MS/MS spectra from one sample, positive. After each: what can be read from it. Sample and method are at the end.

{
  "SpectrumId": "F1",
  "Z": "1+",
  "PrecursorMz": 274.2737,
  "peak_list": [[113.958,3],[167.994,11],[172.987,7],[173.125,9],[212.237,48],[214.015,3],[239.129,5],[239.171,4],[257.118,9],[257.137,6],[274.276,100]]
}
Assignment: Composition C16H36NO2+; not identified further. Estimated probability 0.95. Observed at 48 s.
Peak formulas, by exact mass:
- m/z 212.237 C14H30N+ (C2H6O2 lost)
- m/z 274.276 C16H36NO2+ (precursor)

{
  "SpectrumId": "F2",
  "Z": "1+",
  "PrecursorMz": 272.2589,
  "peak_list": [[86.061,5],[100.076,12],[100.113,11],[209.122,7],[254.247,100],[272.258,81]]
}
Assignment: Likely formula C16H33NO2 ([M+H]+, ion C16H34NO2+). Estimated probability 0.78. Observed at 109 s.
Peak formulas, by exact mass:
- m/z 86.061 C4H8NO+ (C12H26O lost)
- m/z 100.076 C5H10NO+ (C11H24O lost)
- m/z 100.113 C6H14N+ (C10H20O2 lost)
- m/z 254.247 C16H32NO+ (H2O lost)
- m/z 272.258 C16H34NO2+ (precursor)
Candidates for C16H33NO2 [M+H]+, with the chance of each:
- 0.11 CCCCCCCCCCCCN1CCOC(O)C1 (in silico)
- 0.89 other

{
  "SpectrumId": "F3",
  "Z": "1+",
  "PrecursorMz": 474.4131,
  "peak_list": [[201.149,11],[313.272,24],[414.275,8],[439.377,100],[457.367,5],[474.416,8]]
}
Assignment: [M+NH4]+ of DG 8:0_16:0, C27H52O5 (rule-based lipid annotation). Observed at 326 s.
Peak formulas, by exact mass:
- m/z 201.149 C11H21O3+
- m/z 313.272 C19H37O3+ (C8H19NO2 lost)
- m/z 439.377 C27H51O4+ (H2O + NH3 lost)
- m/z 474.416 C27H56NO5+ (precursor)

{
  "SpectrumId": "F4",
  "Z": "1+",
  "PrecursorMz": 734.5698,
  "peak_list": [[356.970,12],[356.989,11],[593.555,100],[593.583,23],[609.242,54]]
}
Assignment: Level 3: PE 35:0 | C40H80NO8P | [M+H]+. Observed at 453 s.
Peak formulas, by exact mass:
- m/z 593.555 C38H73O4+ (C2H8NO4P lost)

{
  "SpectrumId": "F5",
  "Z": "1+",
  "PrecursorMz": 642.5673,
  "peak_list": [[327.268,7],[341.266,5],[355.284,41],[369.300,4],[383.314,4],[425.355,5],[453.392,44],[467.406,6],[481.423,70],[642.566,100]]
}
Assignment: [M+NH4]+ of TG 35:0, C38H72O6 (rule-based lipid annotation). Observed at 509 s.
Peak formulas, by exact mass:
- m/z 327.268 C23H35O+
- m/z 355.284 C21H39O4+
- m/z 369.300 C22H41O4+
- m/z 383.314 C23H43O4+
- m/z 453.392 C28H53O4+ (C10H23NO2 lost)
- m/z 481.423 C30H57O4+ (C8H19NO2 lost)
- m/z 642.566 C38H76NO6+ (precursor)

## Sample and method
This injection: material: lipid standards; run type: standard; method: reversed-phase LC-MS, positive mode, QTOF
Study: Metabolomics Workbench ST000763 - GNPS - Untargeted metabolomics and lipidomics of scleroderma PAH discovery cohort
